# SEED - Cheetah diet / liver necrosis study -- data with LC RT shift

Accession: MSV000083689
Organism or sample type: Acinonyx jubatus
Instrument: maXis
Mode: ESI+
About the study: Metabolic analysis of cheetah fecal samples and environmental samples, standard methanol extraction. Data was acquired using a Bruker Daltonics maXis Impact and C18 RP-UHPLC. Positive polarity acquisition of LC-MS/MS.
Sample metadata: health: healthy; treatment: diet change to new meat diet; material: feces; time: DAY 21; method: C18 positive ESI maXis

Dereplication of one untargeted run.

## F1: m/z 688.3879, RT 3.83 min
86.0966 [192] "C5H12N+";
187.1435 [253] "C9H19N2O2+";
197.1289 [92] "C10H17N2O2+";
202.0820 [165] "C7H12N3O4+";
215.1403 [277];
230.0768 [999] "C8H12N3O5+";
231.0807 [99];
298.1417 [120];
315.1662 [85] "C13H23N4O5+";
343.1603 [611];
344.1674 [88] "C12H22N7O5+";
409.1745 [87];
426.1983 [421] "C18H28N5O7+";
427.1893 [159];
444.2107 [371] "C20H32N2O9+•";
445.2113 [104];
539.2847 [138];
557.2921 [83] "C24H41N6O9+"
Call: Ion C30H54N7O11+, likely [M+H]+ of C30H53N7O11; structure open. (p = 0.97)

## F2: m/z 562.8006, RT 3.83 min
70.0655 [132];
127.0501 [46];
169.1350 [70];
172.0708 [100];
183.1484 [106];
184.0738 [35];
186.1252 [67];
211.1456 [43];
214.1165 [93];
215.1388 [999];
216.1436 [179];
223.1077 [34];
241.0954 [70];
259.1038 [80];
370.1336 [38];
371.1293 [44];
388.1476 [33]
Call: Unknown.

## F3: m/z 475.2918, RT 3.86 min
70.0655 [157] "C4H8N+";
86.0957 [37];
120.0811 [481] "C8H10N+";
121.0829 [36];
183.1497 [74] "C10H19N2O+";
211.1447 [35];
217.1361 [77];
219.1481 [146] "C13H19N2O+";
229.1551 [999] "C11H21N2O3+";
230.1566 [138];
245.1303 [42];
260.1494 [31];
263.1415 [40]
Call: Ion C25H39N4O5+, likely [M+H]+ of C25H38N4O5; structure open. (p = 0.97).
Chance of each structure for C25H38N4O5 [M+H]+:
  CCC(C)C(NC(=O)C1CCCN1C(=O)C(Cc1ccccc1)NC(=O)C(N)C(C)C)C(=O)O (in silico): 0.12
  CC(C)CC(NC(=O)C1CCCN1C(=O)C(Cc1ccccc1)NC(=O)C(N)C(C)C)C(=O)O (in silico): 0.05
  something else: 0.83

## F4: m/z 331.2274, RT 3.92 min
107.0868 [121];
109.1015 [144] "C8H13+";
133.1010 [155] "C10H13+";
135.1176 [123] "C10H15+";
149.1325 [129] "C11H17+";
157.1000 [150] "C12H13+";
159.1165 [370] "C12H15+";
161.0949 [464] "C11H13O+";
171.1161 [160] "C13H15+";
175.1121 [233] "C12H15O+";
177.1291 [116];
185.0945 [151];
187.1117 [265] "C13H15O+";
253.1957 [999] "C19H25+ loss of C2H6O3";
271.2062 [431] "C19H27O+ loss of C2H4O2";
283.2048 [272] "C20H27O+ loss of CH4O2";
295.2017 [151];
331.2256 [221] "precursor"
Call: Ion formula C21H31O3+; adduct and structure open. (p = 1.00).
Chance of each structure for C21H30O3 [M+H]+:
  CC(=O)OC1CCC2(C)C(CCC3C4=CCC(=O)C4(C)CCC32)C1: 0.10
  CC(=O)OC1CCC2(C)C(CCC3C4=CC(=O)CC4(C)CCC32)C1: 0.07
  CC(=O)OC1CCC2(C)C(CCC3C4CCC(=O)C(C)=C4CC32)C1: 0.05
  CC(=O)OC1CCC2(C)C3=CC(=O)C4(C)CCCC4C3CCC2C1: 0.04
  something else: 0.74

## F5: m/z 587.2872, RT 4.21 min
343.1654 [999] "C19H23N2O4+";
344.1689 [205];
464.2177 [65] "C26H30N3O5+";
465.2242 [67];
466.2313 [37];
587.2863 [113] "precursor"
Call: Ion C33H39N4O6+, likely [M+H]+ of C33H38N4O6; structure open. Likely class: Tetrapyrroles and derivatives. (p = 0.98).
Chance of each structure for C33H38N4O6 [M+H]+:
  C=CC1=C(C)C(Cc2[nH]c(C=C3N=C(CC4NC(=O)C(C)=C4C=C)C(C)=C3CCC(=O)O)c(CCC(=O)O)c2C)NC1=O (in silico): 0.13
  something else: 0.87

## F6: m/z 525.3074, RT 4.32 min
72.0810 [55] "C4H10N+";
86.0962 [221] "C5H12N+";
120.0808 [955] "C8H10N+";
121.0844 [78];
166.0857 [147] "C9H12NO2+";
185.1649 [81] "C10H21N2O+";
219.1492 [999] "C13H19N2O+";
220.1505 [131];
247.1438 [471] "C14H19N2O2+";
248.1477 [77];
279.1706 [287] "C15H23N2O3+";
280.1740 [51];
360.2309 [40]
Call: Ion C29H41N4O5+, likely [M+H]+ of C29H40N4O5; structure open. Likely class: Polypeptides. (p = 0.99).
Chance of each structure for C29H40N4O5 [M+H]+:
  CC(C)CC(NC(=O)C(NC(=O)C(N)Cc1ccccc1)C(C)C)C(=O)NC(Cc1ccccc1)C(=O)O (in silico): 0.18
  CCC(C)C(NC(=O)C(NC(=O)C(N)Cc1ccccc1)C(C)C)C(=O)NC(Cc1ccccc1)C(=O)O (in silico): 0.05
  something else: 0.77

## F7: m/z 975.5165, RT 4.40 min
141.0193 [158];
145.0492 [109] "C6H9O4+";
159.0297 [145];
163.0589 [225];
177.0377 [66];
201.1646 [90];
203.1799 [104] "C15H23+";
219.1750 [88] "C15H23O+";
263.1996 [81] "C17H27O2+";
339.0904 [77];
421.3469 [419] "C30H45O+";
422.3526 [80];
437.3458 [70] "C23H49O7+";
439.3562 [957] "C30H47O2+";
440.3600 [237];
457.3663 [999] "C30H49O3+";
458.3748 [283] "C30H50O3+•";
615.3951 [157] "C29H59O13+"
Call: Ion C48H79O20+, likely [M+H]+ of C48H78O20; structure open. (p = 0.92)

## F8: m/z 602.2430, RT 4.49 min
148.0033 [629];
149.0034 [42] "C6H6NaOS+";
180.1021 [175];
301.1538 [110];
357.1837 [49];
361.2516 [74];
379.2630 [49] "C21H40NaO2S+";
464.2816 [81];
466.2848 [82];
486.2646 [999] "C25H42O7S+•";
487.2663 [253];
488.2687 [62];
504.2741 [704] "C26H43NNaO5S+ loss of H2O4S";
505.2789 [272];
506.2668 [69];
522.2840 [31] "C26H45NNaO6S+ loss of SO3";
524.2631 [32]
Call: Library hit: CC(CCC(=O)NCCS(=O)(=O)O)C1CCC2C3CCC4CC(OS(=O)(=O)O)CCC4(C)C3CC(O)C12C; C26H45NO9S2; [M+Na]+. The spectrum does not separate it from CC(CCC(=O)NCCS(=O)(=O)O)C1CCC2C3C(O)CC4CC(OS(=O)(=O)O)CCC4(C)C3CCC12C.

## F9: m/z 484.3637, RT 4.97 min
81.0689 [80] "C6H9+";
85.0289 [185] "C4H5O2+";
93.0698 [67] "C7H9+";
95.0828 [39];
107.0847 [56] "C8H11+";
109.0997 [101];
123.1155 [163];
133.1005 [46] "C10H13+";
135.1174 [236] "C10H15+";
137.1328 [47] "C10H17+";
144.1008 [37] "C7H14NO2+";
147.1174 [37] "C11H15+";
149.1308 [50];
153.1255 [137];
165.1295 [42];
201.1640 [48] "C15H21+";
321.2064 [39];
484.3625 [999] "precursor"
Call: CAR 20:2;O2, C27H49NO6, [M+H]+; acylcarnitine by its class-specific fragments.

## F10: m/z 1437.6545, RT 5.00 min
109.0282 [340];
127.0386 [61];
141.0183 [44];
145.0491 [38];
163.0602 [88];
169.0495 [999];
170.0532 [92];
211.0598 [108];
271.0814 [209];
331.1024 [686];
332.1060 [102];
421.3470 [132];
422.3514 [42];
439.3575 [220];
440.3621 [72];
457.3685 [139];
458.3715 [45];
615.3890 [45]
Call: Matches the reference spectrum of soyasaponin Ab. Formula C67H104O33, ion [M+H]+, structure CC(=O)OCC1OC(OC2C(O)COC(OC3C(O)C(C)(C)CC4C5=CCC6C7(C)CCC(OC8OC(C(=O)O)C(O)C(O)C8OC8OC(CO)C(O)C(O)C8OC8OC(CO)C(O)C(O)C8O)C(C)(CO)C7CCC6(C)C5(C)CCC43C)C2O)C(OC(C)=O)C(OC(C)=O)C1OC(C)=O. Stereochemistry is not determined.

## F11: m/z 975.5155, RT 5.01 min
109.0285 [156] "C6H5O2+";
141.0185 [291] "C6H5O4+";
145.0486 [257] "C6H9O4+";
159.0301 [137];
163.0602 [380] "C6H11O5+";
169.0500 [186] "C8H9O4+";
203.1799 [96] "C15H23+";
219.1749 [92] "C15H23O+";
263.1996 [129] "C17H27O2+";
399.3211 [103];
421.3479 [395];
422.3456 [97];
439.3576 [999] "C30H47O2+";
440.3592 [297];
457.3691 [874];
458.3714 [268];
615.3915 [201];
752.8128 [91]
Call: Ion C48H79O20+, likely [M+H]+ of C48H78O20; structure open. (p = 0.95)

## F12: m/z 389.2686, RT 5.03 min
133.1013 [270] "C10H13+";
143.0859 [259] "C11H11+";
145.1007 [303] "C11H13+";
157.1014 [246] "C12H13+";
159.1173 [274] "C12H15+";
171.1173 [243] "C13H15+";
175.1122 [241] "C12H15O+";
197.1328 [312] "C15H17+";
209.1323 [290] "C16H17+";
211.1483 [251] "C16H19+";
225.1628 [228] "C17H21+";
227.1431 [309] "C16H19O+";
245.1541 [251] "C16H21O2+";
317.2266 [291] "C24H29+ loss of H8O4";
335.2367 [917] "C24H31O+ loss of 3 H2O";
353.2474 [999] "C24H33O2+ loss of 2 H2O";
354.2498 [249];
371.2578 [295] "C24H35O3+ loss of H2O"
Call: Ion formula C24H37O4+; adduct and structure open. (p = 1.00)

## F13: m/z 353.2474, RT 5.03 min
143.0854 [973] "C11H11+";
145.1012 [729] "C11H13+";
157.1007 [805] "C12H13+";
169.1011 [382] "C13H13+";
170.1077 [465];
183.1169 [560] "C14H15+";
185.1327 [542] "C14H17+";
209.1322 [587] "C16H17+";
225.1636 [602] "C17H21+";
227.1425 [499] "C16H19O+";
235.1473 [999] "C18H19+";
245.1521 [525];
253.1575 [535] "C18H21O+";
271.1684 [338] "C18H23O2+ loss of C6H10";
285.1833 [333];
297.1866 [583];
317.2264 [474] "C24H29+ loss of 2 H2O";
353.2481 [440] "precursor"
Call: Ion formula C24H33O2+; adduct and structure open. (p = 1.00)

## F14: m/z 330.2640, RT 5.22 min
85.0287 [999] "C4H5O2+";
86.0291 [44];
109.0301 [54];
127.0357 [39];
144.1007 [105];
169.1585 [95] "C11H21O+";
268.1175 [31];
269.1291 [47];
271.1906 [167] "C15H27O4+ loss of C3H9N";
330.2647 [250] "precursor"
Call: Level 3: CAR 11:0 | C18H35NO4 | [M+H]+.

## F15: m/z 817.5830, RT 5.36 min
337.2535 [47];
355.2639 [999] "C24H35O2+";
356.2671 [270];
357.2715 [31];
373.2741 [542] "C24H37O3+";
374.2771 [156]
Call: Ion formula C48H81O10+; adduct and structure open. (p = 1.00).
Chance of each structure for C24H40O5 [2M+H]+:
  cholic acid, CC(CCC(=O)O)C1CCC2C3C(O)CC4CC(O)CCC4(C)C3CC(O)C12C: 0.30
  something else: 0.70

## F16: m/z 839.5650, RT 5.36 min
355.2641 [100];
356.2677 [87];
373.2743 [69] "C24H37O3+";
374.2778 [55];
431.2776 [999];
432.2810 [262];
433.2836 [51];
449.2883 [48]
Call: Ion formula C48H80NaO10+; adduct and structure open. (p = 1.00)

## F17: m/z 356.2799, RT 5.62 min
83.0854 [101] "C6H11+";
85.0283 [999] "C4H5O2+";
97.1014 [204] "C7H13+";
111.1178 [45];
144.1024 [209] "C7H14NO2+";
177.1627 [39];
195.1741 [60] "C13H23O+";
297.2056 [204] "C17H29O4+ loss of C3H9N";
356.2798 [521] "precursor"
Call: acylcarnitine; CAR 13:1; C20H37NO4; [M+H]+.

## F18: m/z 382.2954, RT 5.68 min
69.0700 [65] "C5H9+";
81.0696 [43] "C6H9+";
85.0284 [701] "C4H5O2+";
109.1012 [301] "C8H13+";
123.1158 [244] "C9H15+";
139.1112 [49] "C9H15O+";
144.1023 [261] "C7H14NO2+";
145.1066 [62];
147.1161 [102] "C11H15+";
153.1270 [112] "C10H17O+";
165.1268 [90] "C11H17O+";
171.0665 [79];
177.1650 [62];
203.1780 [67];
241.1422 [56] "C13H21O4+";
255.1575 [107];
323.2216 [45] "C19H31O4+ loss of C3H9N";
382.2949 [999] "precursor"
Call: Fragments are those of a acylcarnitine. Mass fits CAR 15:2, C22H39NO4, as [M+H]+. The chain is known only by its carbons and double bonds.

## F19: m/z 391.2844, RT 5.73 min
107.0846 [271] "C8H11+";
109.1023 [246];
119.0868 [338];
133.1016 [472] "C10H13+";
145.1005 [406] "C11H13+";
147.1169 [251] "C11H15+";
159.1152 [464];
161.1319 [355] "C12H17+";
163.1113 [212] "C11H15O+";
173.1323 [302] "C13H17+";
199.1477 [467] "C15H19+";
213.1627 [325] "C16H21+";
227.1424 [219];
227.1812 [295];
241.1583 [225];
319.2423 [503] "C24H31+ loss of H8O4";
337.2507 [714];
355.2624 [999] "C24H35O2+ loss of 2 H2O"
Call: Ion C24H39O4+, likely [M+H]+ of C24H38O4; structure open. (p = 0.77).
Chance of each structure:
  CC(CCC(=O)O)C1CCC2C3CC(=O)C4CC(O)CCC4(C)C3CCC12C as [M+H]+: 0.16
  3beta,7beta-Dihydroxychol-5-en-24-oic Acid, CC(CCC(=O)O)C1CCC2C3C(O)C=C4CC(O)CCC4(C)C3CCC12C as [M+H]+: 0.06
  Muricholic acid, CC(CCC(=O)O)C1CCC2C3C(O)C(O)C4CC(O)CCC4(C)C3CCC12C as [M+H-H2O]+: 0.04
  12alpha-hydroxy-3-oxo-5beta-cholan-24-oate, CC(CCC(=O)O)C1CCC2C3CCC4CC(=O)CCC4(C)C3CC(O)C12C as [M+H]+: 0.04
  something else: 0.70

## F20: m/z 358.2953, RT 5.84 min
85.0284 [999] "C4H5O2+";
86.0318 [50];
144.1023 [101] "C7H14NO2+";
197.1905 [75] "C13H25O+";
299.2220 [176] "C17H31O4+ loss of C3H9N";
358.2952 [421] "precursor"
Call: CAR 13:0, C20H39NO4, [M+H]+; acylcarnitine by its class-specific fragments.

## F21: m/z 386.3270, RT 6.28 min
85.0284 [999] "C4H5O2+";
86.0319 [45];
95.0849 [70] "C7H11+";
109.1026 [49];
123.1166 [54] "C9H15+";
137.1307 [55];
144.1019 [136] "C7H14NO2+";
151.1496 [46];
327.2542 [204];
386.3281 [708] "precursor"
Call: acylcarnitine; CAR 15:0; C22H43NO4; [M+H]+.

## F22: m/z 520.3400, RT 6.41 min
86.0966 [50] "C5H12N+";
104.1069 [245] "C5H14NO+";
124.9994 [65] "C2H6O4P+";
184.0734 [999] "C5H15NO4P+";
185.0771 [67];
502.3276 [43] "C26H49NO6P+ loss of H2O";
520.3400 [137] "precursor"
Call: [M+H]+ of LPC 18:2, C26H50NO7P (rule-based lipid annotation).

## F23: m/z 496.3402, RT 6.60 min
86.0964 [49] "C5H12N+";
104.1069 [251] "C5H14NO+";
124.9996 [66] "C2H6O4P+";
184.0733 [999] "C5H15NO4P+";
185.0762 [67];
313.2738 [51] "C19H37O3+";
478.3316 [39];
496.3389 [133] "precursor"
Call: Fragments are those of a lysophosphatidylcholine. Mass fits LPC 16:0, C24H50NO7P, as [M+H]+. Branching and the place of the chain on the backbone are not determined.

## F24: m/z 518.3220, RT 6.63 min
104.1066 [252] "C5H14NO+";
105.1102 [38];
146.9825 [311] "C2H5NaO4P+";
184.0730 [139];
313.2755 [181] "C22H35N+•";
314.2790 [34];
415.2253 [41];
459.2484 [999] "C21H41NaO7P+ loss of C3H9N";
460.2497 [284];
461.2525 [44];
518.3177 [61] "precursor"
Call: Lipid LPC 16:0 (C24H50NO7P, [M+Na]+); chains and positions are not fixed. (p = 0.96)

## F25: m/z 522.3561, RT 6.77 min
86.0972 [57] "C5H12N+";
104.1066 [160] "C5H14NO+";
125.0002 [62] "C2H6O4P+";
184.0732 [999] "C5H15NO4P+";
185.0783 [68];
339.2863 [37];
504.3440 [62] "C26H51NO6P+ loss of H2O";
522.3581 [129] "precursor"
Call: LPC 18:1, C26H52NO7P, [M+H]+; lysophosphatidylcholine by its class-specific fragments.

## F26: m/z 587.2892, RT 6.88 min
123.0419 [46];
180.1018 [245] "C10H14NO2+";
182.1077 [36];
297.1285 [54];
299.1396 [999] "C17H19N2O3+";
300.1408 [172];
301.1537 [158] "C17H21N2O3+";
302.1571 [59];
464.2209 [191] "C31H30NO3+";
529.2496 [38]
Call: Ion C33H39N4O6+, likely [M+H]+ of C33H38N4O6; structure open. (p = 0.98).
Chance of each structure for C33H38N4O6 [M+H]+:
  C=CC1=C(C)C(=Cc2[nH]c(Cc3[nH]c(CC4NC(=O)C(C)=C4C=C)c(C)c3CCC(=O)O)c(CCC(=O)O)c2C)NC1=O: 0.44
  something else: 0.56

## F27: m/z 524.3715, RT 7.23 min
86.0961 [41] "C5H12N+";
104.1070 [246] "C5H14NO+";
124.9994 [31];
184.0734 [999] "C5H15NO4P+";
185.0762 [58];
341.3059 [40];
506.3619 [43];
524.3708 [170] "precursor"
Call: Lipid: LPC 18:0 (C26H54NO7P, [M+H]+). The spectrum gives chain length, not branching or attachment site.

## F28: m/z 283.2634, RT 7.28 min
69.0701 [487] "C5H9+";
79.0538 [352] "C6H7+";
81.0696 [539] "C6H9+";
83.0860 [618] "C6H11+";
93.0701 [786] "C7H9+";
95.0856 [866] "C7H11+";
97.0645 [359] "C6H9O+";
97.1008 [641] "C7H13+";
107.0853 [832] "C8H11+";
109.1013 [524] "C8H13+";
111.0801 [392] "C7H11O+";
121.1008 [999] "C9H13+";
135.1164 [762] "C10H15+";
139.1104 [220];
149.1322 [694] "C11H17+";
153.1278 [208] "C10H17O+";
163.1481 [375];
177.1632 [202]
Call: Ion formula C18H35O2+; adduct and structure open. (p = 1.00)

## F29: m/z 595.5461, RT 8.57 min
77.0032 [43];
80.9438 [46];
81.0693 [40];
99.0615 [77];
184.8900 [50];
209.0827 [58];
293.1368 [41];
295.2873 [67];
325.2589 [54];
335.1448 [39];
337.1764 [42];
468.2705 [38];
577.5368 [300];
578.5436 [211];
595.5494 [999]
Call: No annotation.

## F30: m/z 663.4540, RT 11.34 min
158.9678 [64];
197.0777 [48];
226.9515 [97];
311.2959 [44];
383.1432 [165];
384.1403 [42];
439.2042 [378] "C26H32O4P+";
440.2064 [135];
495.2671 [999] "C30H40O4P+";
496.2710 [368];
497.2714 [71];
551.3280 [744] "C34H48O4P+";
552.3315 [297];
553.3294 [50];
607.3882 [434] "C38H56O4P+ loss of C4H8";
608.3932 [159];
609.4036 [56];
663.4567 [180] "precursor"
Call: C42H63O4P, seen as [M+H]+. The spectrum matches Tris(2,4-di-tert-butylphenyl)phosphate, CC(C)(C)c1ccc(OP(=O)(Oc2ccc(C(C)(C)C)cc2C(C)(C)C)Oc2ccc(C(C)(C)C)cc2C(C)(C)C)c(C(C)(C)C)c1 (MSI level 2).

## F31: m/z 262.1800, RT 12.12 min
121.0649 [48] "C8H9O+";
122.0591 [78] "C7H8NO+";
123.0431 [56] "C7H7O2+";
132.0567 [45] "C9H8O+•";
133.0650 [47] "C9H9O+";
147.0804 [143] "C10H11O+";
148.0849 [44];
149.0602 [99] "C9H9O2+";
161.0961 [278] "C11H13O+";
162.1014 [49];
164.1074 [135] "C10H14NO+ loss of C6H10O";
179.1063 [78] "C11H15O2+ loss of C5H9N";
189.0909 [201] "C12H13O2+ loss of C4H11N";
206.1178 [117] "C12H16NO2+ loss of C4H8";
219.1260 [43] "C13H17NO2+•";
220.1696 [67] "C14H22NO+ loss of C2H2O";
245.1513 [123];
262.1790 [999] "precursor"
Call: Ion formula C16H24NO2+; adduct and structure open. (p = 0.98)
